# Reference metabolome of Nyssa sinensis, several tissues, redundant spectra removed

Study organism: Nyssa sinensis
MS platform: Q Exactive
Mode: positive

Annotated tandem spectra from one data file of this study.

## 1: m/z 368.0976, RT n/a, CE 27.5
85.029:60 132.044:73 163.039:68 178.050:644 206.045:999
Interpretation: The ion is C16H18NO9+.
Peak assignments: 85.029: C4H5O2+ | 132.044: C8H6NO+ | 163.039: C9H7O3+ | 178.050: C9H8NO3+ | 206.045: C10H8NO4+

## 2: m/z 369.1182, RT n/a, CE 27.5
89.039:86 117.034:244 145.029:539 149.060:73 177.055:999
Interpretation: Neutral formula C17H20O9 ([M+H]+); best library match 4-Feruloylquinic acid, SMILES COc1cc(C=CC(=O)OC2C(O)CC(O)(C(=O)O)CC2O)ccc1O. Could also be 3-O-Feruloylquinic acid (COc1cc(C=CC(=O)OC2CC(O)(C(=O)O)CC(O)C2O)ccc1O).
Peak assignments: 89.039: C7H5+ | 117.034: C8H5O+ | 145.029: C9H5O2+ | 149.060: C9H9O2+ | 177.055: C10H9O3+

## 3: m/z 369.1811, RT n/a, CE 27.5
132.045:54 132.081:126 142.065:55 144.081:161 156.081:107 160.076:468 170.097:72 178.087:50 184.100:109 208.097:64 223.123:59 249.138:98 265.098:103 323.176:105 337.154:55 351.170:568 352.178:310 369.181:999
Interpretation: C21H25N2O4+; most likely C21H24N2O4 as [M+H]+. No structure assigned.
Peak assignments: 132.045: C8H6NO+ | 132.081: C9H10N+ | 142.065: C10H8N+ | 144.081: C10H10N+ | 156.081: C11H10N+ | 160.076: C10H10NO+ | 170.097: C12H12N+ | 178.087: C10H12NO2+ | 184.100: C12H12N2+• | 208.097: C11H14NO3+ | 223.123: C15H15N2+ | 249.138: C17H17N2+ | 265.098: C16H13N2O2+ | 323.176: C20H23N2O2+ (loss of CH2O2) | 351.170: C21H23N2O3+ (loss of H2O) | 352.178: C21H24N2O3+• | 369.181: precursor

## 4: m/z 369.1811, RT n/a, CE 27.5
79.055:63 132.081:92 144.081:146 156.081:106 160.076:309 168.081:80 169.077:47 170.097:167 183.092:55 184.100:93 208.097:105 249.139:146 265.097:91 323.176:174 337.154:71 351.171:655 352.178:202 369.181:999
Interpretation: C21H25N2O4+; most likely C21H24N2O4 as [M+H]+. No structure assigned.
Peak assignments: 79.055: C6H7+ | 132.081: C9H10N+ | 144.081: C10H10N+ | 156.081: C11H10N+ | 160.076: C10H10NO+ | 168.081: C12H10N+ | 169.077: C11H9N2+ | 170.097: C12H12N+ | 183.092: C12H11N2+ | 184.100: C12H12N2+• | 208.097: C11H14NO3+ | 249.139: C17H17N2+ | 265.097: C16H13N2O2+ | 323.176: C20H23N2O2+ (loss of CH2O2) | 351.171: C21H23N2O3+ (loss of H2O) | 352.178: C21H24N2O3+• | 369.181: precursor

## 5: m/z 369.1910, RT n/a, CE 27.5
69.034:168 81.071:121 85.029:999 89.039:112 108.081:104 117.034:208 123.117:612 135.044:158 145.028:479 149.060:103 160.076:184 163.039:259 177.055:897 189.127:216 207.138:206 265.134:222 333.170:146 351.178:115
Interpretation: Not annotated.

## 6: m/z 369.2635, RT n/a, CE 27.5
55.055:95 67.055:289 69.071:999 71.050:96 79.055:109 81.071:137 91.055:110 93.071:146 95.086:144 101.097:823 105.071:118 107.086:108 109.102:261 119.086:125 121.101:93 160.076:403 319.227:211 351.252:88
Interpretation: The ion is C21H37O5+.
Peak assignments: 55.055: C4H7+ | 67.055: C5H7+ | 69.071: C5H9+ | 71.050: C4H7O+ | 79.055: C6H7+ | 81.071: C6H9+ | 91.055: C7H7+ | 93.071: C7H9+ | 95.086: C7H11+ | 101.097: C6H13O+ | 105.071: C8H9+ | 107.086: C8H11+ | 109.102: C8H13+ | 119.086: C9H11+ | 121.101: C9H13+ | 319.227: C20H31O3+ (loss of CH6O2)

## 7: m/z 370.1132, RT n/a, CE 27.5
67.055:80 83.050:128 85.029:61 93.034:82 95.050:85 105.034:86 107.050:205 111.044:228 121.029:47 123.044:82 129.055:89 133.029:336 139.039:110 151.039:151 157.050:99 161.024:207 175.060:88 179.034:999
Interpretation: The ion is C16H20NO9+.
Peak assignments: 67.055: C5H7+ | 83.050: C5H7O+ | 85.029: C4H5O2+ | 93.034: C6H5O+ | 95.050: C6H7O+ | 105.034: C7H5O+ | 107.050: C7H7O+ | 111.044: C6H7O2+ | 121.029: C7H5O2+ | 123.044: C7H7O2+ | 129.055: C6H9O3+ | 133.029: C8H5O2+ | 139.039: C7H7O3+ | 151.039: C8H7O3+ | 157.050: C7H9O4+ | 161.024: C9H5O3+ | 175.060: C7H11O5+ | 179.034: C9H7O4+

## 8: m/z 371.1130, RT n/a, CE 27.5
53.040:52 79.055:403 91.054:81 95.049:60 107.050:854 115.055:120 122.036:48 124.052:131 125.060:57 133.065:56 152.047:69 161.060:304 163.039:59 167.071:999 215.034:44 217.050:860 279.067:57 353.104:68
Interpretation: The ion is C20H19O7+.
Peak assignments: 53.040: C4H5+ | 79.055: C6H7+ | 91.054: C7H7+ | 95.049: C6H7O+ | 107.050: C7H7O+ | 115.055: C9H7+ | 124.052: C7H8O2+• | 125.060: C7H9O2+ | 133.065: C9H9O+ | 161.060: C10H9O2+ | 163.039: C9H7O3+ | 167.071: C9H11O3+ | 215.034: C12H7O4+ | 217.050: C12H9O4+ | 279.067: C17H11O4+ (loss of C3H8O3) | 353.104: C20H17O6+ (loss of H2O)
Candidates, with the chance of each: 0.13 COc1cc(C2c3cc(O)c(O)cc3C(O)C3COC(=O)C23)cc(OC)c1O as [M+H-H2O]+ | 0.03 COc1cc2c(cc1OC)C1C(=O)C3(O)C=Cc4occc4C3OC1CO2 as [M+H]+ | 0.84 not listed
